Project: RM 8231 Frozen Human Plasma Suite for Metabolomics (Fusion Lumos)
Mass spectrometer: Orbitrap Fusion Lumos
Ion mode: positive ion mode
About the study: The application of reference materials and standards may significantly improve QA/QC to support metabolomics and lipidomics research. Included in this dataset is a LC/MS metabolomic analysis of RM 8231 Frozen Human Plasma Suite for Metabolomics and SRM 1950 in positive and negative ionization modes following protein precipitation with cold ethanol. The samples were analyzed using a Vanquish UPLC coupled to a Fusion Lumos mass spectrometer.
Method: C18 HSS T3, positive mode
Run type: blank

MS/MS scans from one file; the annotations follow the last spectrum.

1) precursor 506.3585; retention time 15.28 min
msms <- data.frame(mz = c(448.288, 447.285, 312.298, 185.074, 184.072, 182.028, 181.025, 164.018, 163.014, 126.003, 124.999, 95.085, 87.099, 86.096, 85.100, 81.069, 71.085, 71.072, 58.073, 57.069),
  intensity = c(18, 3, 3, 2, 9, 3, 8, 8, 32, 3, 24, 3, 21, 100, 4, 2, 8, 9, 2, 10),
  label = c(NA, NA, NA, NA, "C5H15NO4P+", NA, "C5H10O5P+", NA, "C5H8O4P+", NA, "C2H6O4P+", NA, NA, "C5H12N+", NA, NA, "C5H11+", NA, NA, "C4H9+"))
2) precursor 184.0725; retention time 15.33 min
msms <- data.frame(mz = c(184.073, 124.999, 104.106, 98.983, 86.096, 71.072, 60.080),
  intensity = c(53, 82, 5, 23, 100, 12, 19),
  label = c("C5H15NO4P+ (precursor)", "C2H6O4P+", "C5H14NO+", "H4O4P+", "C5H12N+", NA, "C3H10N+"))
3) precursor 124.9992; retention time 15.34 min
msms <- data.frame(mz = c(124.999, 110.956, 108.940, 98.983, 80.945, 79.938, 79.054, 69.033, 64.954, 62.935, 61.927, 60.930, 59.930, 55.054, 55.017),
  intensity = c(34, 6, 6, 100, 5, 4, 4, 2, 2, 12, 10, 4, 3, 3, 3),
  label = c("C2H6O4P+ (precursor)", NA, NA, "H4O4P+", NA, NA, NA, NA, NA, NA, NA, NA, NA, NA, NA))
4) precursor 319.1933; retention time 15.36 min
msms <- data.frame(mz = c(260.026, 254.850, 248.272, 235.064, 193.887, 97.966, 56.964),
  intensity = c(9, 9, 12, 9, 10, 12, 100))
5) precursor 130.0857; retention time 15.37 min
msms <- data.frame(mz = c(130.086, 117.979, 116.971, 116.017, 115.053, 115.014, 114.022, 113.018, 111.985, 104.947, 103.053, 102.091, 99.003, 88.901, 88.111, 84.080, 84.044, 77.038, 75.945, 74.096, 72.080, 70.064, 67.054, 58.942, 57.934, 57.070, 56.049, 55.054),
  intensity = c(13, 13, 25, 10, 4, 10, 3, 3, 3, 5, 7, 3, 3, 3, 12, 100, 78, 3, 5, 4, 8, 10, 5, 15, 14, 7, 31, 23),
  label = c("C6H12NO2+ (precursor)", NA, NA, NA, NA, NA, NA, NA, NA, NA, NA, NA, NA, NA, NA, "C5H10N+", "C4H6NO+", NA, NA, NA, "C4H10N+", "C4H8N+", "C5H7+", NA, NA, "C4H9+", "C3H6N+", "C4H7+"))
6) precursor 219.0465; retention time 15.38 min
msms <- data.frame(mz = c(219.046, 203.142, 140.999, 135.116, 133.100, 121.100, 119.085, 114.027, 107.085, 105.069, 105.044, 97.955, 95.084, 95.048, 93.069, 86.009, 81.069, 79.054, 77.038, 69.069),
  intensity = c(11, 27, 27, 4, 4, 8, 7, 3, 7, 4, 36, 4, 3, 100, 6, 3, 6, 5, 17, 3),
  label = c("C12H11O2S+ (precursor)", NA, "C6H5O2S+", NA, NA, NA, "C9H11+", NA, NA, "C8H9+", NA, NA, NA, "C6H7O+", NA, NA, NA, "C6H7+", "C6H5+ phenyl", NA))
7) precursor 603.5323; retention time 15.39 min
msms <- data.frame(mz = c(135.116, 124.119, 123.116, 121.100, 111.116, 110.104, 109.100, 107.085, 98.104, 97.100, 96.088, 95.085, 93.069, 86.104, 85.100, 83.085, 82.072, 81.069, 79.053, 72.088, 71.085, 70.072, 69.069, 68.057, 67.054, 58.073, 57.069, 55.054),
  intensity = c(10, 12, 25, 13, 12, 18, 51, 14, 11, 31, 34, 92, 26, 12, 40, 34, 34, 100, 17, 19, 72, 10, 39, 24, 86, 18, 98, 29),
  label = c("C10H15+", NA, "C9H15+", "C9H13+", "C8H15+", NA, "C8H13+", "C8H11+", NA, "C7H13+", NA, "C7H11+", "C7H9+", NA, "C6H13+", "C6H11+", NA, "C6H9+", "C6H7+", NA, "C5H11+", NA, "C5H9+", NA, "C5H7+", NA, "C4H9+", "C4H7+"))
8) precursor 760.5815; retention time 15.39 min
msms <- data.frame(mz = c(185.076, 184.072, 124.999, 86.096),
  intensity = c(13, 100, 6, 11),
  label = c(NA, "C5H15NO4P+", "C2H6O4P+", "C5H12N+"))
9) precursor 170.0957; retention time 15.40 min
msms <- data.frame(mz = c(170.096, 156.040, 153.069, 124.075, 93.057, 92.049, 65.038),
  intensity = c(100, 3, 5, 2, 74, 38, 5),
  label = c("C12H12N+ (precursor)", NA, "C12H9+", NA, "C6H7N+•", "C6H6N+", "C5H5+"))
10) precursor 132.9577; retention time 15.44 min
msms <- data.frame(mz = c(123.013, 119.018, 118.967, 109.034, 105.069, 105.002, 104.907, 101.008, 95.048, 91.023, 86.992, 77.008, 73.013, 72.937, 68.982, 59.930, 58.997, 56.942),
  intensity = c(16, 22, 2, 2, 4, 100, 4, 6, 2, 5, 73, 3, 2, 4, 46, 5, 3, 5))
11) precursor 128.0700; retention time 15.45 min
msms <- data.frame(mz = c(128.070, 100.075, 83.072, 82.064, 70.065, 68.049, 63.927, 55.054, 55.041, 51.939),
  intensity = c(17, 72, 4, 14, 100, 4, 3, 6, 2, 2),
  label = c("C6H10NO2+ (precursor)", "C5H10NO+", NA, "C5H8N+", "C4H8N+", NA, NA, "C4H7+", NA, NA))
12) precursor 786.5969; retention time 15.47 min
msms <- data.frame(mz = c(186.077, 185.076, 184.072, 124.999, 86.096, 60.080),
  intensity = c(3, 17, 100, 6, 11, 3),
  label = c(NA, NA, "C5H15NO4P+", "C2H6O4P+", "C5H12N+", NA))
13) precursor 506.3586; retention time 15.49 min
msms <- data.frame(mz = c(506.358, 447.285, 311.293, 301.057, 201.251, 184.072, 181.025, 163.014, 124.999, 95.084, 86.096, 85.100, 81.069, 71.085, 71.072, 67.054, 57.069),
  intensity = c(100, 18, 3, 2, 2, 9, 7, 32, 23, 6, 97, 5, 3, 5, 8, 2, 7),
  label = c("C26H53NO6P+ (precursor)", "C23H44O6P+", NA, NA, NA, "C5H15NO4P+", "C5H10O5P+", "C5H8O4P+", "C2H6O4P+", "C7H11+", "C5H12N+", "C6H13+", NA, "C5H11+", NA, NA, "C4H9+"))
14) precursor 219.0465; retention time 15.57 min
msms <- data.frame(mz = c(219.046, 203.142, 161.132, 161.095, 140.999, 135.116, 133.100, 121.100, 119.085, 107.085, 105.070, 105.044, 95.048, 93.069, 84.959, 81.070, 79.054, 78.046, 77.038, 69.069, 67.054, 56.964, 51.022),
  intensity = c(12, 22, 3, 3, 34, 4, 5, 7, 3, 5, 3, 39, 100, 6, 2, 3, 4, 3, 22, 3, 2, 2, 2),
  label = c("C12H11O2S+ (precursor)", NA, NA, NA, "C6H5O2S+", NA, NA, NA, NA, NA, NA, NA, "C6H7O+", NA, NA, NA, NA, NA, "C6H5+ phenyl", NA, NA, NA, NA))
15) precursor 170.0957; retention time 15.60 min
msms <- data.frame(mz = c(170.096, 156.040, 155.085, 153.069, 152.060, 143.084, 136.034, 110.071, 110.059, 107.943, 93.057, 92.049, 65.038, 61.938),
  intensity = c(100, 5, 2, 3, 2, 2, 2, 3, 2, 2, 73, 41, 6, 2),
  label = c("C12H12N+ (precursor)", NA, NA, "C12H9+", NA, NA, NA, NA, NA, NA, "C6H7N+•", "C6H6N+", "C5H5+", NA))
16) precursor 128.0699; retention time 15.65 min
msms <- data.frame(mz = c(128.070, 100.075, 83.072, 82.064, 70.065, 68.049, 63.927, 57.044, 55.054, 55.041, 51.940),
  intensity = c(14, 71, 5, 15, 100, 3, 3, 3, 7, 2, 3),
  label = c("C6H10NO2+ (precursor)", "C5H10NO+", NA, "C5H8N+", "C4H8N+", NA, NA, NA, "C4H7+", NA, NA))
17) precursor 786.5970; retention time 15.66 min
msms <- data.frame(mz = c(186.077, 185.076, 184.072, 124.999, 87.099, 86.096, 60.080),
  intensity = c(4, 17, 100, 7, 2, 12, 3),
  label = c(NA, NA, "C5H15NO4P+", "C2H6O4P+", NA, "C5H12N+", NA))
18) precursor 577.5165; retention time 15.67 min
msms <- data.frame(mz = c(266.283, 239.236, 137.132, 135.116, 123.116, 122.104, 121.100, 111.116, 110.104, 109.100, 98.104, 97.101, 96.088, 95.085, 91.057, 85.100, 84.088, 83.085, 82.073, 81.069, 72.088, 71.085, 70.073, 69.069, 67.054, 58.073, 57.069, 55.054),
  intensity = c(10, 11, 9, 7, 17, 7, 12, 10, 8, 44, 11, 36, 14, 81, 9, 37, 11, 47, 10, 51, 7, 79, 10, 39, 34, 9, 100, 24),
  label = c(NA, NA, "C10H17+", "C10H15+", "C9H15+", NA, "C9H13+", "C8H15+", NA, "C8H13+", NA, "C7H13+", NA, "C7H11+", NA, "C6H13+", NA, "C6H11+", NA, "C6H9+", NA, "C5H11+", NA, "C5H9+", "C5H7+", NA, "C4H9+", "C4H7+"))
19) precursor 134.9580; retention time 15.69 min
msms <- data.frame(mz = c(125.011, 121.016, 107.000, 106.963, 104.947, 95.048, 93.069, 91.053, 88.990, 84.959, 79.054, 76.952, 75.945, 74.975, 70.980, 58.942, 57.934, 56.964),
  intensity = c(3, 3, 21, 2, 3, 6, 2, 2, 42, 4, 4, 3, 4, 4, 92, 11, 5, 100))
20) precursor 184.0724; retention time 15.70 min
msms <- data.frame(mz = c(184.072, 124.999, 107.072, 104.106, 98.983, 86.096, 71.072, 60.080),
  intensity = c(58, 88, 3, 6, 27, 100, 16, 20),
  label = c("C5H15NO4P+ (precursor)", "C2H6O4P+", NA, "C5H14NO+", "H4O4P+", "C5H12N+", NA, "C3H10N+"))
21) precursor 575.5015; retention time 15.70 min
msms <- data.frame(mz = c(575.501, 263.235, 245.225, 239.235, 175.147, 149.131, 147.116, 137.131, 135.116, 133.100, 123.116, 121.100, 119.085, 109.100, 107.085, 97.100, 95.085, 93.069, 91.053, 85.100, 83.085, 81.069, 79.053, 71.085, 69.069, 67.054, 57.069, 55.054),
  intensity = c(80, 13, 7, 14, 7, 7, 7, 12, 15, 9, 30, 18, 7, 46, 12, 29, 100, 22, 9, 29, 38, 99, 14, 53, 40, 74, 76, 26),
  label = c("C37H67O4+ (precursor)", "C18H31O+", "C18H29+", "C16H31O+", "C13H19+", "C11H17+", "C11H15+", "C10H17+", "C10H15+", "C10H13+", "C9H15+", "C9H13+", "C9H11+", "C8H13+", "C8H11+", "C7H13+", "C7H11+", "C7H9+", "C7H7+", "C6H13+", "C6H11+", "C6H9+", "C6H7+", "C5H11+", "C5H9+", "C5H7+", "C4H9+", "C4H7+"))
22) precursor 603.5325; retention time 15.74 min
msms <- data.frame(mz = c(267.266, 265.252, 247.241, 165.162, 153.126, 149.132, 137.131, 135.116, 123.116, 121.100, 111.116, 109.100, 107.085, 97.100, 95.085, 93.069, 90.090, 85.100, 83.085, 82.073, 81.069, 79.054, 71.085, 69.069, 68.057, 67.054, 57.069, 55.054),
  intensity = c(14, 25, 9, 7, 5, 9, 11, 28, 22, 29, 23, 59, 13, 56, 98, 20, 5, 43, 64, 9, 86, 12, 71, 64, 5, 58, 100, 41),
  label = c("C18H35O+", "C18H33O+", "C18H31+", "C12H21+", "C10H17O+", "C11H17+", "C10H17+", "C10H15+", "C9H15+", "C9H13+", "C8H15+", "C8H13+", "C8H11+", "C7H13+", "C7H11+", "C7H9+", NA, "C6H13+", "C6H11+", NA, "C6H9+", "C6H7+", "C5H11+", "C5H9+", NA, "C5H7+", "C4H9+", "C4H7+"))

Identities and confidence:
1 (506.3585): Ion formula C26H53NO6P+; adduct and structure open. Likely class: Glycerophospholipids. Estimated probability 0.97.
2 (184.0725): Ion formula C5H15NO4P+; adduct and structure open. May be an in-source fragment.
3 (124.9992): Ion formula C2H6O4P+; adduct and structure open. May be an in-source fragment.
4 (319.1933): No confident match or formula.
5 (130.0857): Ion formula C6H12NO2+; adduct and structure open. Estimated probability 1.00.
6 (219.0465): Best structure, with high confidence: Diphenylsulfone, O=S(=O)(c1ccccc1)c1ccccc1 (C12H10O2S, [M+H]+). Likely class: Benzene and substituted derivatives. Estimated probability 0.94.
Ranked candidates for C12H10O2S [M+H]+: Diphenylsulfone, O=S(=O)(c1ccccc1)c1ccccc1 0.94; something else 0.06
7 (603.5323): Ion formula C39H71O4+; adduct and structure open. Likely class: Glycerolipids. Estimated probability 0.93.
8 (760.5815): phosphatidylcholine; PC 34:1; C42H82NO8P; [M+H]+.
9 (170.0957): Ion formula C12H12N+; adduct and structure open. Likely class: Benzene and substituted derivatives.
10 (132.9577): Unassigned.
11 (128.0700): Ion formula C6H10NO2+; adduct and structure open. Estimated probability 0.99.
Ranked candidates for C6H9NO2 [M+H]+: 5,6,7,7a-tetrahydro-3H-pyrrolo[1,2-c][1,3]oxazol-1-one, O=C1OCN2CCCC12 0.21; something else 0.79
12 (786.5969): Level 3: PC 36:2 | C44H84NO8P | [M+H]+.
13 (506.3586): Ion formula C26H53NO6P+; adduct and structure open. Likely class: Glycerophospholipids. Estimated probability 1.00.
14 (219.0465): Best structure, with high confidence: Diphenylsulfone, O=S(=O)(c1ccccc1)c1ccccc1 (C12H10O2S, [M+H]+). Likely class: Benzene and substituted derivatives. Estimated probability 0.94.
Ranked candidates for C12H10O2S [M+H]+: Diphenylsulfone, O=S(=O)(c1ccccc1)c1ccccc1 0.94; something else 0.06
15 (170.0957): Ion formula C12H12N+; adduct and structure open. Likely class: Benzene and substituted derivatives.
16 (128.0699): Ion formula C6H10NO2+; adduct and structure open. Estimated probability 0.99.
Ranked candidates for C6H9NO2 [M+H]+: 5,6,7,7a-tetrahydro-3H-pyrrolo[1,2-c][1,3]oxazol-1-one, O=C1OCN2CCCC12 0.21; something else 0.79
17 (786.5970): phosphatidylcholine; PC 36:2; C44H84NO8P; [M+H]+.
18 (577.5165): Best ion formula, uncertain: C37H69O4+.
19 (134.9580): Not annotated.
20 (184.0724): Ion formula C5H15NO4P+; adduct and structure open.
21 (575.5015): Ion C37H67O4+, likely [M+H-H2O]+ of C37H68O5; structure open. Likely class: Glycerolipids.
22 (603.5325): Ion C39H71O4+, likely [M+H-H2O]+ of C39H72O5; structure open. Likely class: Glycerolipids.
